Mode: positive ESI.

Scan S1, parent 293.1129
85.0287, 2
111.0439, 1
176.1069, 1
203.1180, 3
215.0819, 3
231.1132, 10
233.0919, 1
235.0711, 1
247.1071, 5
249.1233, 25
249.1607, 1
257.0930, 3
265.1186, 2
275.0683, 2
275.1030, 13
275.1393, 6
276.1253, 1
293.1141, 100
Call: Peaks explained: 275.1030 C14H15N2O4+, 249.1233 C13H17N2O3+. The ion is C14H17N2O5+. Observed at 1.2 min.

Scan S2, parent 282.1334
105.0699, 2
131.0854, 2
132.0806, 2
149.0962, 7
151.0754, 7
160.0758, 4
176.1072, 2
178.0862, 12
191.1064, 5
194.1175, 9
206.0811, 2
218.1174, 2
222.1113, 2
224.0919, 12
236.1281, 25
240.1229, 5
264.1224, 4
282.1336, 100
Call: Peaks explained: 236.1281 C13H18NO3+, 224.0919 C11H14NO4+, 194.1175 C11H16NO2+, 178.0862 C10H12NO2+, 151.0754 C9H11O2+, 149.0962 C10H13O+. Likely formula C14H19NO5 ([M+H]+, ion C14H20NO5+). Class: Carboxylic acids and derivatives. Observed at 1.7 min.
Ranked candidates for C14H19NO5 [M+H]+: 0.22 CC(=O)C=CC=C(C)C1CNC(C(=O)O)C1CC(=O)O (in silico); 0.78 something else

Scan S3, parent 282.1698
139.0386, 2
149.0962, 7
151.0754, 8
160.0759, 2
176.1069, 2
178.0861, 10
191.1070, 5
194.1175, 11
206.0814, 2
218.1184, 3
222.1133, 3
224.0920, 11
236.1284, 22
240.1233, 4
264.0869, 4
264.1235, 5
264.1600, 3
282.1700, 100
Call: Assigned ions: 236.1284 C13H18NO3+, 194.1175 C11H16NO2+. The ion is C15H24NO4+. Observed at 1.0 min.

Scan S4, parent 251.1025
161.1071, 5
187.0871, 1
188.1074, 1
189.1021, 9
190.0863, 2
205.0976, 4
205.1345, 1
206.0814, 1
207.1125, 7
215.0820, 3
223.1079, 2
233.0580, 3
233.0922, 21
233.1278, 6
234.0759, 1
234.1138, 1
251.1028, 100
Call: Fragments: 233.0922 C12H13N2O3+, 215.0820 C12H11N2O2+, 207.1125 C11H15N2O2+, 205.0976 C11H13N2O2+, 189.1021 C11H13N2O+, 161.1071 C10H13N2+. The ion is C12H15N2O4+. Observed at 1.7 min.

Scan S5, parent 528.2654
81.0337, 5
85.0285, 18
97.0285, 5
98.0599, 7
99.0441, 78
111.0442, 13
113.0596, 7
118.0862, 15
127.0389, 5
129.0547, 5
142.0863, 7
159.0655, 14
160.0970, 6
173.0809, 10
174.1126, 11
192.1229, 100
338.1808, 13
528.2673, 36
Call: Likely formula C22H41NO13 ([M+H]+, ion C22H42NO13+). Class: Organooxygen compounds. Observed at 0.9 min.

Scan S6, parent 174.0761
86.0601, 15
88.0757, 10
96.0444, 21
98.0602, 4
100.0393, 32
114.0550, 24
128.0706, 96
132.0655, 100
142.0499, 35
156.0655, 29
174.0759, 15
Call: Peaks explained: 156.0655 C7H10NO3+, 142.0499 C6H8NO3+, 132.0655 C5H10NO3+, 128.0706 C6H10NO2+, 114.0550 C5H8NO2+, 100.0393 C4H6NO2+. Likely formula C7H11NO4 ([M+H]+, ion C7H12NO4+). Class: Carboxylic acids and derivatives. Observed at 1.6 min.

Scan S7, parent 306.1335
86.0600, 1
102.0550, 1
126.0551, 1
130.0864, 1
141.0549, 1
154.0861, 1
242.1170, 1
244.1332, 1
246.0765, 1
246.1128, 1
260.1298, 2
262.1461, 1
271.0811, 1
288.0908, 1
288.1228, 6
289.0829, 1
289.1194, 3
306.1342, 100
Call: Fragment formulas: 288.1228 C16H18NO4+, 242.1170 C15H16NO2+, 130.0864 C6H12NO2+. The ion is C16H20NO5+. Observed at 1.1 min.

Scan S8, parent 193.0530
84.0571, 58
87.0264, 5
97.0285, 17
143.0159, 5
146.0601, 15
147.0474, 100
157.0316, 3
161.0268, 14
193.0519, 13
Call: Assigned ions: 161.0268 C6H9O3S+, 147.0474 C6H11O2S+, 97.0285 C5H5O2+. Likely formula C7H12O4S ([M+H]+, ion C7H13O4S+). Observed at 1.0 min.

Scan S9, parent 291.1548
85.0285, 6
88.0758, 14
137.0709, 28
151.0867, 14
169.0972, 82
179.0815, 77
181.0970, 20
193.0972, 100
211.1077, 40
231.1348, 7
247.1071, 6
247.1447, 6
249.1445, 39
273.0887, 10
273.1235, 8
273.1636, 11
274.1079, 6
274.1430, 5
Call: Fragment formulas: 193.0972 C10H13N2O2+, 179.0815 C9H11N2O2+, 169.0972 C8H13N2O2+. Likely formula C12H22N2O6 ([M+H]+, ion C12H23N2O6+). Observed at 1.1 min.

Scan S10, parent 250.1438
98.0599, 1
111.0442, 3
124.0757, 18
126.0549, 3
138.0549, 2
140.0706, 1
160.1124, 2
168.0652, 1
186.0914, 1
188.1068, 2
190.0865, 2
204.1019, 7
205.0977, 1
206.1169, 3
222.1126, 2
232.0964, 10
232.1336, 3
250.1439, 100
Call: Assigned ions: 232.1336 C14H18NO2+, 206.1169 C12H16NO2+, 204.1019 C12H14NO2+, 126.0549 C6H8NO2+, 124.0757 C7H10NO+, 111.0442 C6H7O2+. The ion is C14H20NO3+. Observed at 1.2 min.

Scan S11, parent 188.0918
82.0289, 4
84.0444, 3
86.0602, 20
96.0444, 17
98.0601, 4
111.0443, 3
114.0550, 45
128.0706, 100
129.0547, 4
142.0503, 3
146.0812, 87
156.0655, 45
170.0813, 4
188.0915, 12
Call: Fragment formulas: 156.0655 C7H10NO3+, 146.0812 C6H12NO3+, 128.0706 C6H10NO2+, 114.0550 C5H8NO2+. The ion is C8H14NO4+. Class: Organooxygen compounds. Observed at 1.4 min.

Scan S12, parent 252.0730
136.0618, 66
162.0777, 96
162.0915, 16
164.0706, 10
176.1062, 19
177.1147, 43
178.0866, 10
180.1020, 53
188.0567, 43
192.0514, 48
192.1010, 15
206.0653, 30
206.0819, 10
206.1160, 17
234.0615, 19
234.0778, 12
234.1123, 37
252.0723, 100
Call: Main product ions: 192.0514 C7H6N5O2+, 188.0567 C8H6N5O+, 162.0777 C7H8N5+, 136.0618 C5H6N5+. Likely formula C9H9N5O4 ([M+H]+, ion C9H10N5O4+). Class: Carboxylic acids and derivatives. Observed at 0.9 min.
Ranked candidates for C9H9N5O4 [M+H]+: 0.16 2-(9H-purin-6-ylamino)butanedioic acid, O=C(O)CC(Nc1ncnc2[nH]cnc12)C(=O)O; 0.84 something else

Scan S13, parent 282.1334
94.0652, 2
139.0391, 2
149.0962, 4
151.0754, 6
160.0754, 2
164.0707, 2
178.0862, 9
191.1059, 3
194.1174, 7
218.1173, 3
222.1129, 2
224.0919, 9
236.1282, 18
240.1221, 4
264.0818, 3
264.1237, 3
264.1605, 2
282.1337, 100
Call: Fragments: 236.1282 C13H18NO3+, 178.0862 C10H12NO2+. Likely formula C14H19NO5 ([M+H]+, ion C14H20NO5+). Class: Carboxylic acids and derivatives. Observed at 1.0 min.
Ranked candidates for C14H19NO5 [M+H]+: 0.22 CC(=O)C=CC=C(C)C1CNC(C(=O)O)C1CC(=O)O (in silico); 0.78 something else

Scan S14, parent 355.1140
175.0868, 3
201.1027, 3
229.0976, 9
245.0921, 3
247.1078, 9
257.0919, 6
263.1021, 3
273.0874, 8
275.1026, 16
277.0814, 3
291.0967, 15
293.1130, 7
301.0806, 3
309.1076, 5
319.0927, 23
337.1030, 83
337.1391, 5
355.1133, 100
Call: Likely formula C15H18N2O8 ([M+H]+, ion C15H19N2O8+). Observed at 0.9 min.
Ranked candidates for C15H18N2O8 [M+H]+: 0.08 O=C(O)CCCC(NC=CC1=CC(C(=O)O)=NC(C(=O)O)C1)C(=O)O (in silico); 0.04 Nc1c(CC(=O)O)c(N)c(CC(=O)O)c(CC(=O)O)c1CCC(=O)O; 0.03 Nc1c(CCC(=O)O)c(CC(=O)O)c(N)c(CC(=O)O)c1CC(=O)O; 0.85 something else

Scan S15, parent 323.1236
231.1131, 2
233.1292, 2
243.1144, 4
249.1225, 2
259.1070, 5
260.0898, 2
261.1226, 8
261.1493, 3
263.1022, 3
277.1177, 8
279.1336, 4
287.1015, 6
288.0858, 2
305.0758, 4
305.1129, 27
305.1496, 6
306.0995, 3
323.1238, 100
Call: Fragments: 305.1129 C15H17N2O5+, 287.1015 C15H15N2O4+, 277.1177 C14H17N2O4+, 261.1226 C14H17N2O3+. The ion is C15H19N2O6+. Observed at 1.7 min.

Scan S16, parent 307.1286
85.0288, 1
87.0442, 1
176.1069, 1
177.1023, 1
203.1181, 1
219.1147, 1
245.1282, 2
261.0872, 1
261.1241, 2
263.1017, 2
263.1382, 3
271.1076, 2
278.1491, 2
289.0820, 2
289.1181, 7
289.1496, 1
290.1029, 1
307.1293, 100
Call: Fragments: 289.1181 C15H17N2O4+, 263.1382 C14H19N2O3+, 261.1241 C14H17N2O3+, 245.1282 C14H17N2O2+. The ion is C15H19N2O5+. Observed at 1.0 min.

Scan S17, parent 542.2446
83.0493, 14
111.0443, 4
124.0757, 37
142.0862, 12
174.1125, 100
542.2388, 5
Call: Main product ions: 174.1125 C8H16NO3+, 142.0862 C7H12NO2+, 124.0757 C7H10NO+, 111.0443 C6H7O2+, 83.0493 C5H7O+. The ion is C22H40NO14+. Class: Organooxygen compounds. Observed at 0.9 min.

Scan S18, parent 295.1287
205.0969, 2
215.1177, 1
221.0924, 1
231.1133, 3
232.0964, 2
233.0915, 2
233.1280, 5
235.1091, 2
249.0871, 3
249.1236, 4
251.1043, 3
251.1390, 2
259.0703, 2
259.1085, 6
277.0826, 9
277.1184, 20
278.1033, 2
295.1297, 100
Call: Main product ions: 277.1184 C14H17N2O4+, 259.1085 C14H15N2O3+, 249.1236 C13H17N2O3+, 233.1280 C13H17N2O2+. The ion is C14H19N2O5+. Observed at 1.2 min.

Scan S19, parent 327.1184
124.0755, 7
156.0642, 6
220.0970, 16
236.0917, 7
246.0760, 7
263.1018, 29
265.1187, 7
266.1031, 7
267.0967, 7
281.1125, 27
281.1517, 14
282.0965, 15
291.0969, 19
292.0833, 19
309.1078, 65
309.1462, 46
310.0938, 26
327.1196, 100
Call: Fragments: 309.1078 C14H17N2O6+, 291.0969 C14H15N2O5+, 281.1125 C13H17N2O5+, 263.1018 C13H15N2O4+. The ion is C14H19N2O7+. Observed at 1.3 min.

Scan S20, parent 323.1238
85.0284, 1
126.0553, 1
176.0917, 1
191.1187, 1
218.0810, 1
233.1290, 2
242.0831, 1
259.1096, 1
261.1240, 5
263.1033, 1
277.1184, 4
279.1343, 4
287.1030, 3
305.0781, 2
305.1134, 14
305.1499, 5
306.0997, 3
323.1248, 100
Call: Assigned ions: 305.1134 C15H17N2O5+, 287.1030 C15H15N2O4+, 279.1343 C14H19N2O4+, 277.1184 C14H17N2O4+, 261.1240 C14H17N2O3+, 233.1290 C13H17N2O2+. The ion is C15H19N2O6+. Observed at 1.0 min.

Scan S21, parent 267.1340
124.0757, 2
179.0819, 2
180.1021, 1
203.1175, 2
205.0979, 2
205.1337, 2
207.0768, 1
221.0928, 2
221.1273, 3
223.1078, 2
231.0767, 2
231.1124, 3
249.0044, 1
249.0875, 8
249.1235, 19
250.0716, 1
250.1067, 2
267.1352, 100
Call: The ion is C13H19N2O4+. Observed at 1.4 min.

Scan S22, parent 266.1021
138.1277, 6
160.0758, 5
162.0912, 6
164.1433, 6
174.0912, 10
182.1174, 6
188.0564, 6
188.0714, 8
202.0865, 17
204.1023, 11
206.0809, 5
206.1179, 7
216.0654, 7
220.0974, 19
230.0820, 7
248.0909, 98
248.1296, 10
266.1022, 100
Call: Fragment formulas: 248.0909 C13H14NO4+, 220.0974 C12H14NO3+. Likely formula C13H15NO5 ([M+H]+, ion C13H16NO5+). Observed at 1.7 min.

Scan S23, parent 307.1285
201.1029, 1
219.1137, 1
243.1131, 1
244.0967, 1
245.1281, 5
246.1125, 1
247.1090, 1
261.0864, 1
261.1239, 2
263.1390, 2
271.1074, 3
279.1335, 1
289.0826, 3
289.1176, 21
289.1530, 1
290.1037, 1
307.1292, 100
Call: Assigned ions: 289.1176 C15H17N2O4+, 271.1074 C15H15N2O3+, 261.1239 C14H17N2O3+, 245.1281 C14H17N2O2+. The ion is C15H19N2O5+. Observed at 1.7 min.

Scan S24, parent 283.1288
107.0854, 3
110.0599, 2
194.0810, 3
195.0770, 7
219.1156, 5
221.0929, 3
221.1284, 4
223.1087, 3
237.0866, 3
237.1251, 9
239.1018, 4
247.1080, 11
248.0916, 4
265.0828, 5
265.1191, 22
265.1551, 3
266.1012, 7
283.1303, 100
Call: Peaks explained: 266.1012 C13H16NO5+, 265.1191 C13H17N2O4+, 247.1080 C13H15N2O3+, 195.0770 C9H11N2O3+. The ion is C13H19N2O5+. Observed at 1.6 min.

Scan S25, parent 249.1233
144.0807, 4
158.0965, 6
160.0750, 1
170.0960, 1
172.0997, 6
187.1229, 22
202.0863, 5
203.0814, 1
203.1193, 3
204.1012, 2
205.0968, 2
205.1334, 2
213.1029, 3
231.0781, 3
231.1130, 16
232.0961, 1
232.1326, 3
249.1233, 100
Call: Main product ions: 231.1130 C13H15N2O2+, 187.1229 C12H15N2+, 158.0965 C11H12N+. The ion is C13H17N2O3+. Observed at 1.7 min.

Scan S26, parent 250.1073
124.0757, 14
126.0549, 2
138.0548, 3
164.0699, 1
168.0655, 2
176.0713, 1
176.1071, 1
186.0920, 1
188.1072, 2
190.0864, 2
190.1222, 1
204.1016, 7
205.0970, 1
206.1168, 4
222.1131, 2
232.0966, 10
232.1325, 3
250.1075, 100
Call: Assigned ions: 232.0966 C13H14NO3+, 206.1168 C12H16NO2+, 204.1016 C12H14NO2+, 124.0757 C7H10NO+. The ion is C13H16NO4+. Observed at 1.1 min.

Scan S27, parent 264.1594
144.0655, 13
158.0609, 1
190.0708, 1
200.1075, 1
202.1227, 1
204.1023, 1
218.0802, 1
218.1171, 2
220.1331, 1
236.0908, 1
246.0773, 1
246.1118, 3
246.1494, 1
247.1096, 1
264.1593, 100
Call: Assigned ions: 246.1494 C15H20NO2+, 218.1171 C13H16NO2+, 204.1023 C12H14NO2+, 202.1227 C13H16NO+, 200.1075 C13H14NO+, 144.0655 C6H10NO3+. The ion is C15H22NO3+. Observed at 1.2 min.

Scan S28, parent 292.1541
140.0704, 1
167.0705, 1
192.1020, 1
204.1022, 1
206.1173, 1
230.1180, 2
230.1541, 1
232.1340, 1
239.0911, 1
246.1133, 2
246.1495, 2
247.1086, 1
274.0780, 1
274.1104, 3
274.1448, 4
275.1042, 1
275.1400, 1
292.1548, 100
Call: Peaks explained: 274.1448 C16H20NO3+, 246.1495 C15H20NO2+. The ion is C16H22NO4+. Observed at 1.6 min.

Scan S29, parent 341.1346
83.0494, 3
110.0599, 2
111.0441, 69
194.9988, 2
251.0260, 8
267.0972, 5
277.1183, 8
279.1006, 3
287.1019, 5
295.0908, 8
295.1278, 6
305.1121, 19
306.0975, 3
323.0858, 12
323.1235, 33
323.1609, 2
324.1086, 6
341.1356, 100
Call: Assigned ions: 323.1235 C15H19N2O6+, 111.0441 C6H7O2+. Likely formula C15H20N2O7 ([M+H]+, ion C15H21N2O7+). Class: Carboxylic acids and derivatives. Observed at 1.2 min.

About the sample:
Source given for the study: environmental samples
MS platform: Q Exactive
Preparation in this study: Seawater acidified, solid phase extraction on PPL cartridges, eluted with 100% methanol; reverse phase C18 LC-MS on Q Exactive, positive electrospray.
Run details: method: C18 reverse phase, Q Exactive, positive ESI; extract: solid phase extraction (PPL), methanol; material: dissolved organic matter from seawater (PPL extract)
Data set: Lab ETNP 2017 and 2018
MassIVE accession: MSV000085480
